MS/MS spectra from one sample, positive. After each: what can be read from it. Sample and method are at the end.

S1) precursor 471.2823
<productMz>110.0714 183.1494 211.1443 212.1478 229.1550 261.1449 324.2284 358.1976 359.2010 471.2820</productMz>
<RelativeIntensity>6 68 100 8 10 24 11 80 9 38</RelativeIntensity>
<annotation>"C5H8N3+" "C10H19N2O+" "C11H19N2O2+" "" "C11H21N2O3+" "C11H21N2O5+" "C17H30N3O3+" "C16H28N3O6+" "" "C22H39N4O7+ precursor"</annotation>
Call: Ion C22H39N4O7+, likely [M+H]+ of C22H38N4O7; structure open. Likely class: Polypeptides. RT 2.2 min.

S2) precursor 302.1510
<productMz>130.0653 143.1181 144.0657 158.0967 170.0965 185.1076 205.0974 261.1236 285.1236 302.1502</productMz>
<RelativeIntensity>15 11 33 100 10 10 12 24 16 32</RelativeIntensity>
<annotation>"C9H8N+" "C7H15N2O+" "C6H10NO3+" "C11H12N+" "C12H12N+" "C12H13N2+" "C11H13N2O2+" "C14H17N2O3+" "C16H17N2O3+" "C16H20N3O3+ precursor"</annotation>
Call: Ion C16H20N3O3+, likely [M+H]+ of C16H19N3O3; structure open. RT 2.1 min.
Candidates for C16H19N3O3 [M+H]+, with the chance of each: 0.16 CC(NC(=O)C1Cc2c([nH]c3ccccc23)C(C)N1)C(=O)O (in silico); 0.84 not listed

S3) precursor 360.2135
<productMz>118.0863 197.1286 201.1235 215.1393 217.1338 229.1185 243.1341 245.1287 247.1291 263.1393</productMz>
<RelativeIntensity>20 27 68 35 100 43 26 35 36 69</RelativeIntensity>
<annotation>"C5H12NO2+" "C10H17N2O2+" "C9H17N2O3+" "C10H19N2O3+" "C13H17N2O+" "C10H17N2O4+" "C11H19N2O4+" "C14H17N2O2+" "C10H19N2O5+" "C14H19N2O3+"</annotation>
Call: Ion C16H30N3O6+, likely [M+H]+ of C16H29N3O6; structure open. RT 2.1 min.

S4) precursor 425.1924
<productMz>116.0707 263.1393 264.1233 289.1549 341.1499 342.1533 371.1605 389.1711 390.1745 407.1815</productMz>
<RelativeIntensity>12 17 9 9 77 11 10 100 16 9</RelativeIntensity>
<annotation>"C5H10NO2+" "C14H19N2O3+" "C14H18NO4+" "C16H21N2O3+" "C19H21N2O4+" "" "C20H23N2O5+" "C20H25N2O6+" "" "C20H27N2O7+"</annotation>
Call: Ion C20H29N2O8+, likely [M+H]+ of C20H28N2O8; structure open. RT 2.2 min.
Candidates for C20H28N2O8 [M+H]+, with the chance of each: 0.16 O=C(CNC(Cc1ccccc1)C(=O)N1CCCC1C(=O)O)C(O)C(O)C(O)CO (in silico); 0.03 O=C(O)C1CCCN1C(=O)C(Cc1ccccc1)NCC1(O)OC(CO)C(O)C1O (in silico); 0.81 not listed

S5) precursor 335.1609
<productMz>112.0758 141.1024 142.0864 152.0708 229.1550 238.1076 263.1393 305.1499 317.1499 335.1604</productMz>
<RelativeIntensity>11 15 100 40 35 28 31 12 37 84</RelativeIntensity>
<annotation>"C6H10NO+" "C7H13N2O+" "C7H12NO2+" "C8H10NO2+" "" "C12H16NO4+" "C14H19N2O3+" "C16H21N2O4+" "C17H21N2O4+" "C17H23N2O5+ precursor"</annotation>
Call: Ion C17H23N2O5+, likely [M+H]+ of C17H22N2O5; structure open. Likely class: Carboxylic acids and derivatives. RT 2.1 min.

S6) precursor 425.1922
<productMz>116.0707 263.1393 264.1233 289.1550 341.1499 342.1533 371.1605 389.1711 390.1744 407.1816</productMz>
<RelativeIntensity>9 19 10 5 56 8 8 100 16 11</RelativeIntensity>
<annotation>"C5H10NO2+" "C14H19N2O3+" "C14H18NO4+" "C16H21N2O3+" "C19H21N2O4+" "" "C20H23N2O5+" "C20H25N2O6+" "" "C20H27N2O7+"</annotation>
Call: Ion C20H29N2O8+, likely [M+H]+ of C20H28N2O8; structure open. Likely class: Carboxylic acids and derivatives. RT 2.1 min.
Candidates for C20H28N2O8 [M+H]+, with the chance of each: 0.16 O=C(CNC(Cc1ccccc1)C(=O)N1CCCC1C(=O)O)C(O)C(O)C(O)CO (in silico); 0.03 O=C(O)C1CCCN1C(=O)C(Cc1ccccc1)NCC1(O)OC(CO)C(O)C1O (in silico); 0.81 not listed

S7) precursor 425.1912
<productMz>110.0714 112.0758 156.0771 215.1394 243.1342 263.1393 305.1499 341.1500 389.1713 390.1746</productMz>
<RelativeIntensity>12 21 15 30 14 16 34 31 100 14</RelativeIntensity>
<annotation>"" "C6H10NO+" "" "C10H19N2O3+" "C11H19N2O4+" "C14H19N2O3+" "C16H21N2O4+" "C19H21N2O4+" "C20H25N2O6+" ""</annotation>
Call: Ion C20H29N2O8+, likely [M+H]+ of C20H28N2O8; structure open. Likely class: Carboxylic acids and derivatives. RT 2.0 min.

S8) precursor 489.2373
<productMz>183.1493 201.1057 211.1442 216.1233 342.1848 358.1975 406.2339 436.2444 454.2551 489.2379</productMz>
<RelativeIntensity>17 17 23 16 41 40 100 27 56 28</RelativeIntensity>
<annotation>"C10H19N2O+" "C9H17N2OS+" "C11H19N2O2+" "C10H18NO4+" "C16H28N3O3S+" "C16H28N3O6+" "C21H32N3O5+" "" "" "C21H37N4O7S+ precursor"</annotation>
Call: Ion C21H37N4O7S+, likely [M+H]+ of C21H36N4O7S; structure open. Likely class: Polypeptides. RT 2.0 min.

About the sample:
Organism or sample type: Rhodococcus sp. OK519
Mass spectrometer: Q Exactive
Study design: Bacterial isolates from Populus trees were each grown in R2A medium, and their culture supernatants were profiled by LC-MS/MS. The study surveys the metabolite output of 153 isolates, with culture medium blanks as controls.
Sample metadata: medium: R2A; material: culture supernatant; method: C18 reverse phase, positive mode, Q Exactive; strain: Rhodococcus sp. OK519; extract: methanol-water (1:1)
Dataset: Populus trees 153 microbial isolates
